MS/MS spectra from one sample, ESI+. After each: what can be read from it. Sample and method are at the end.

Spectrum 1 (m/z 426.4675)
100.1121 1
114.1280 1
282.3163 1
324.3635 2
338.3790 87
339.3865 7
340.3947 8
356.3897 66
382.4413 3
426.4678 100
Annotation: The ion is C28H60NO+. Class: Organonitrogen compounds. Elutes at 4101 s.
Assigned peaks: 338.3790 C23H48N+ loss of C5H12O | 340.3947 C23H50N+ loss of C5H10O | 356.3897 C23H50NO+ loss of C5H10 | 426.4678 precursor

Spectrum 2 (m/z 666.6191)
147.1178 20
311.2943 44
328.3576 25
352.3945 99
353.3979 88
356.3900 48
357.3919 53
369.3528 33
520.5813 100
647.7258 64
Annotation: The ion is C45H80NO2+. Class: Steroids and steroid derivatives. Elutes at 4358 s.
Assigned peaks: 147.1178 C11H15+ | 311.2943 C20H39O2+ | 328.3576 C21H46NO+ | 352.3945 C24H50N+ | 356.3900 C23H50NO+ | 369.3528 C27H45+ | 520.5813 C36H74N+

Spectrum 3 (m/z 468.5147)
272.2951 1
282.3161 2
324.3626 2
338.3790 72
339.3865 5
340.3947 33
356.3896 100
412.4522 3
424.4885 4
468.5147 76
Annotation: Ion C31H66NO+, likely [M]+ of C31H66NO; structure open. Elutes at 4209 s.
Assigned peaks: 338.3790 C23H48N+ | 340.3947 C23H50N+ | 356.3896 C23H50NO+ | 424.4885 C29H62N+ loss of C2H4O | 468.5147 precursor

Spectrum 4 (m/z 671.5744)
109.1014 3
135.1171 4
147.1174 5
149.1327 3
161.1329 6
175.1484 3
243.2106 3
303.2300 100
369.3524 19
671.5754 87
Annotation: C45H76O2, [M+Na]+: CE 18:2 or an isomer (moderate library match). Double-bond position and branching are not determined. Class: cholesteryl ester. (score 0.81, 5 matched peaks). Elutes at 4363 s.
Assigned peaks: 161.1329 C12H17+ | 303.2300 C18H32NaO2+ | 369.3524 C27H45+ | 671.5754 precursor

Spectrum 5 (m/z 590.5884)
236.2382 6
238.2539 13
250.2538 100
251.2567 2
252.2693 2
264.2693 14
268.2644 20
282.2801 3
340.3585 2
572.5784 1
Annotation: The ion is C39H76NO2+. Class: Sphingolipids. Elutes at 3775 s.
Assigned peaks: 236.2382 C16H30N+ | 238.2539 C16H32N+ | 250.2538 C17H32N+ | 264.2693 C18H34N+ | 268.2644 C17H34NO+

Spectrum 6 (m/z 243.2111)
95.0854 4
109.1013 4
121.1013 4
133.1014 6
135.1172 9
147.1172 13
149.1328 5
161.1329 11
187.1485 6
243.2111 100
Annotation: The ion is C18H27+. Elutes at 4407 s.
Assigned peaks: 95.0854 C7H11+ | 109.1013 C8H13+ | 121.1013 C9H13+ | 133.1014 C10H13+ | 135.1172 C10H15+ | 147.1172 C11H15+ loss of C7H12 | 149.1328 C11H17+ loss of C7H10 | 161.1329 C12H17+ loss of C6H10 | 187.1485 C14H19+ loss of C4H8 | 243.2111 precursor

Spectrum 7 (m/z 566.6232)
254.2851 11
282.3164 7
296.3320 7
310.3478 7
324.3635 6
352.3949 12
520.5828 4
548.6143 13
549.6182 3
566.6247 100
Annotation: Ion C38H80NO+, likely [M+H]+ of C38H79NO; structure open. Elutes at 4241 s.
Assigned peaks: 254.2851 C17H36N+ | 282.3164 C19H40N+ | 296.3320 C20H42N+ | 310.3478 C21H44N+ | 324.3635 C22H46N+ | 352.3949 C24H50N+ | 520.5828 C36H74N+ loss of C2H6O | 548.6143 C38H78N+ loss of H2O | 566.6247 precursor

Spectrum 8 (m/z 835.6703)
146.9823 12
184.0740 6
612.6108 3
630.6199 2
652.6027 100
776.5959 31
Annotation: [M+Na]+ of SM 42:2;O2, C47H93N2O6P. Elutes at 3809 s.
Assigned peaks: 146.9823 C2H5NaO4P+ | 776.5959 C44H84NNaO6P+ loss of C3H9N

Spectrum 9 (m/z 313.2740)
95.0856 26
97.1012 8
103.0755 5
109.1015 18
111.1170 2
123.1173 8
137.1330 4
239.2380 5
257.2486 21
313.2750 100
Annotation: The ion is C19H37O3+. Class: Glycerolipids. Elutes at 3803 s.
Assigned peaks: 95.0856 C7H11+ | 97.1012 C7H13+ | 103.0755 C5H11O2+ | 109.1015 C8H13+ | 111.1170 C8H15+ | 123.1173 C9H15+ | 137.1330 C10H17+ | 239.2380 C16H31O+ loss of C3H6O2 | 257.2486 C16H33O2+ loss of C3H4O | 313.2750 precursor

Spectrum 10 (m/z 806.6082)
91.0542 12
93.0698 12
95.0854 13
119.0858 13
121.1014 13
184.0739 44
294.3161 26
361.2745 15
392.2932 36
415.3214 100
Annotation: The ion is C47H85NO7P+. Class: Glycerophospholipids. Elutes at 3717 s.
Assigned peaks: 91.0542 C7H7+ | 93.0698 C7H9+ | 95.0854 C7H11+ | 119.0858 C9H11+ | 121.1014 C9H13+ | 184.0739 C5H15NO4P+ | 294.3161 C20H40N+ | 361.2745 C23H37O3+ | 392.2932 C20H43NO4P+ | 415.3214 C27H43O3+

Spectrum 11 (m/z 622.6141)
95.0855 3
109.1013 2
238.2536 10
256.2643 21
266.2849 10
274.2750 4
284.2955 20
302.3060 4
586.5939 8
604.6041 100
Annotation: Ion C40H80NO3+, likely [M+H]+ of C40H79NO3; structure open. Class: Sphingolipids. Elutes at 3755 s.
Assigned peaks: 238.2536 C16H32N+ | 256.2643 C16H34NO+ | 266.2849 C18H36N+ | 274.2750 C16H36NO2+ | 284.2955 C18H38NO+ | 586.5939 C40H76NO+ loss of 2 H2O | 604.6041 C40H78NO2+ loss of H2O

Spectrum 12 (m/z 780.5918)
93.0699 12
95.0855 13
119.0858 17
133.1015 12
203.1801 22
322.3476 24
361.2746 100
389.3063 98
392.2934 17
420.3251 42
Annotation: The ion is C45H83NO7P+. Class: Glycerophospholipids. Elutes at 3716 s.
Assigned peaks: 93.0699 C7H9+ | 95.0855 C7H11+ | 119.0858 C9H11+ | 133.1015 C10H13+ | 203.1801 C15H23+ | 322.3476 C22H44N+ | 361.2746 C23H37O3+ | 389.3063 C25H41O3+ | 392.2934 C20H43NO4P+ | 420.3251 C22H47NO4P+

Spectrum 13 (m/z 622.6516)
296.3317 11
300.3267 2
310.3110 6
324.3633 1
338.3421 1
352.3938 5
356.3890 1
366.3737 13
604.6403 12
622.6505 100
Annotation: The ion is C41H84NO2+. Elutes at 3901 s.
Assigned peaks: 296.3317 C20H42N+ | 300.3267 C19H42NO+ | 310.3110 C20H40NO+ | 324.3633 C22H46N+ | 338.3421 C22H44NO+ | 352.3938 C24H50N+ | 356.3890 C23H50NO+ | 366.3737 C24H48NO+ | 604.6403 C41H82NO+ loss of H2O | 622.6505 precursor

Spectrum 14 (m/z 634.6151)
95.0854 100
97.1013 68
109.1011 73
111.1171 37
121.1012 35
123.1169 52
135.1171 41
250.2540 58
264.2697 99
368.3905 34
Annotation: [M+H]+ of Cer 41:2;O2, C41H79NO3 (rule-based lipid annotation). Elutes at 3770 s.
Assigned peaks: 95.0854 C7H11+ | 97.1013 C7H13+ | 109.1011 C8H13+ | 111.1171 C8H15+ | 121.1012 C9H13+ | 123.1169 C9H15+ | 135.1171 C10H15+ | 250.2540 C17H32N+ | 264.2697 C18H34N+ | 368.3905 C24H50NO+

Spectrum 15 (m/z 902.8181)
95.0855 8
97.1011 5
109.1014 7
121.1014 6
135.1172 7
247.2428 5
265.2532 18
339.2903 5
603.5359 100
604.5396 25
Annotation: [M+NH4]+ of TG 54:3, C57H104O6 (rule-based lipid annotation). Sum composition; the individual chains are not resolved. Elutes at 4284 s.
Assigned peaks: 95.0855 C7H11+ | 97.1011 C7H13+ | 109.1014 C8H13+ | 121.1014 C9H13+ | 135.1172 C10H15+ | 247.2428 C18H31+ | 265.2532 C18H33O+ | 339.2903 C21H39O3+ | 603.5359 C39H71O4+

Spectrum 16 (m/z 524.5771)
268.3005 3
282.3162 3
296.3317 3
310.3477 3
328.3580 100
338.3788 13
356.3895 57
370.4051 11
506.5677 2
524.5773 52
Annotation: The ion is C35H74NO+. Class: Organonitrogen compounds. Elutes at 4352 s.
Assigned peaks: 328.3580 C21H46NO+ | 338.3788 C23H48N+ | 356.3895 C23H50NO+ | 370.4051 C24H52NO+ | 524.5773 precursor

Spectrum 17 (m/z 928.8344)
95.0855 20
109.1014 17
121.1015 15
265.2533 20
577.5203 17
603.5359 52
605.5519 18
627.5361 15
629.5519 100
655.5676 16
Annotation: [M+NH4]+ of TG 56:4, C59H106O6 (rule-based lipid annotation). Elutes at 4298 s.
Assigned peaks: 95.0855 C7H11+ | 109.1014 C8H13+ | 121.1015 C9H13+ | 265.2533 C18H33O+ | 577.5203 C37H69O4+ | 603.5359 C39H71O4+ | 605.5519 C39H73O4+ | 627.5361 C41H71O4+ | 629.5519 C41H73O4+ | 655.5676 C43H75O4+

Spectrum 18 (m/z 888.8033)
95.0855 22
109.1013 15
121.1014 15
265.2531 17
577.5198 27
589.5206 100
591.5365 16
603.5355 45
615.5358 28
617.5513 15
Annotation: [M+NH4]+ of TG 53:3, C56H102O6 (rule-based lipid annotation). Only the total of carbons and double bonds is known. Elutes at 4271 s.
Assigned peaks: 95.0855 C7H11+ | 109.1013 C8H13+ | 121.1014 C9H13+ | 265.2531 C18H33O+ | 577.5198 C37H69O4+ | 589.5206 C38H69O4+ | 591.5365 C38H71O4+ | 603.5355 C39H71O4+ | 615.5358 C40H71O4+ | 617.5513 C40H73O4+

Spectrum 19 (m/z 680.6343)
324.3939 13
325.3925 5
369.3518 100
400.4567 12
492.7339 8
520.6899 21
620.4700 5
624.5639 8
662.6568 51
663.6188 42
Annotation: [M+NH4]+ of CE 19:2, C46H78O2 (rule-based lipid annotation). Elutes at 4392 s.
Assigned peaks: 369.3518 C27H45+

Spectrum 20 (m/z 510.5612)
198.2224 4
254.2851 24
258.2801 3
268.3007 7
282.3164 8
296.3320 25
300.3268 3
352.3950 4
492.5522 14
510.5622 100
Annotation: Ion C34H72NO+, likely [M+H]+ of C34H71NO; structure open. Class: Organonitrogen compounds. Elutes at 3997 s.
Assigned peaks: 198.2224 C13H28N+ | 254.2851 C17H36N+ | 258.2801 C16H36NO+ | 268.3007 C18H38N+ | 282.3164 C19H40N+ | 296.3320 C20H42N+ | 300.3268 C19H42NO+ | 352.3950 C24H50N+ | 492.5522 C34H70N+ loss of H2O | 510.5622 precursor

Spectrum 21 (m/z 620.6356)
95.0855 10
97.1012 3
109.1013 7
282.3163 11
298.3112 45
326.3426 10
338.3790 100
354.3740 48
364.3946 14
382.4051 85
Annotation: The ion is C41H82NO2+. Elutes at 4258 s.
Assigned peaks: 95.0855 C7H11+ | 109.1013 C8H13+ | 282.3163 C19H40N+ | 298.3112 C19H40NO+ | 326.3426 C21H44NO+ | 338.3790 C23H48N+ | 354.3740 C23H48NO+ | 364.3946 C25H50N+ | 382.4051 C25H52NO+

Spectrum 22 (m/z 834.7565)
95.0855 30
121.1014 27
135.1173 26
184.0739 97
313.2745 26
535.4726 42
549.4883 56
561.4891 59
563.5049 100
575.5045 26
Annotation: [M+NH4]+ of TG 49:2, C52H96O6 (rule-based lipid annotation). Elutes at 4226 s.
Assigned peaks: 95.0855 C7H11+ | 121.1014 C9H13+ | 135.1173 C10H15+ | 313.2745 C19H37O3+ | 535.4726 C34H63O4+ | 549.4883 C35H65O4+ | 561.4891 C36H65O4+ | 563.5049 C36H67O4+ | 575.5045 C37H67O4+

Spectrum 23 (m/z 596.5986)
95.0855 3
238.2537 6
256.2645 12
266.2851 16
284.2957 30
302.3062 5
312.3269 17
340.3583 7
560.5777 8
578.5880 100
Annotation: C38H77NO3, seen as [M+H]+: Cer 38:0;O2. (ceramide). Elutes at 3752 s.
Assigned peaks: 95.0855 C7H11+ | 238.2537 C16H32N+ | 256.2645 C16H34NO+ | 266.2851 C18H36N+ | 284.2957 C18H38NO+ | 302.3062 C18H40NO2+ | 312.3269 C20H42NO+ | 340.3583 C22H46NO+ | 560.5777 C38H74NO+ loss of 2 H2O | 578.5880 C38H76NO2+ loss of H2O

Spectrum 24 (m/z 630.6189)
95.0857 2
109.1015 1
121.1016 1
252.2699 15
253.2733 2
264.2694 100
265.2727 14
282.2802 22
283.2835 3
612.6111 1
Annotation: The ion is C42H80NO2+. Class: Sphingolipids. Elutes at 3824 s.
Assigned peaks: 252.2699 C17H34N+ | 264.2694 C18H34N+ | 282.2802 C18H36NO+

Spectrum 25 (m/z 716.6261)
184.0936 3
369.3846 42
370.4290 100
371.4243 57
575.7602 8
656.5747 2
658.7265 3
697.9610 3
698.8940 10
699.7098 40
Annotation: Not annotated. Elutes at 4316 s.

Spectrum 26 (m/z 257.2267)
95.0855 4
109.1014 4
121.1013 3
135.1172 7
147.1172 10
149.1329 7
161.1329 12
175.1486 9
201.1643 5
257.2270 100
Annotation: The ion is C19H29+. Class: Steroids and steroid derivatives. Elutes at 4411 s.
Assigned peaks: 95.0855 C7H11+ | 109.1014 C8H13+ | 121.1013 C9H13+ | 135.1172 C10H15+ | 147.1172 C11H15+ | 149.1329 C11H17+ | 161.1329 C12H17+ loss of C7H12 | 175.1486 C13H19+ loss of C6H10 | 201.1643 C15H21+ loss of C4H8 | 257.2270 precursor
Chance of each structure: Androstane-3,17-diol, CC12CCC3C(CCC4CC(O)CCC43C)C1CCC2O as [M+H-2H2O]+ 17% | CC12CCCC1C1CC=C3CC(O)CCC3(C)C1CC2 as [M+H-H2O]+ 9% | CC12CCCC=C1CCC1C2CCC2(C)C(O)CCC12 as [M+H-H2O]+ 9% | none of these 65%

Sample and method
Organism: Homo sapiens
Mass spectrometer: LTQ Orbitrap Velos
Run details: time: 36 h; treatment: mock infection (no virus); material: primary lung fibroblasts; method: lipidomics LC-MS/MS, positive mode, HSS T3, LTQ Orbitrap Velos
Title: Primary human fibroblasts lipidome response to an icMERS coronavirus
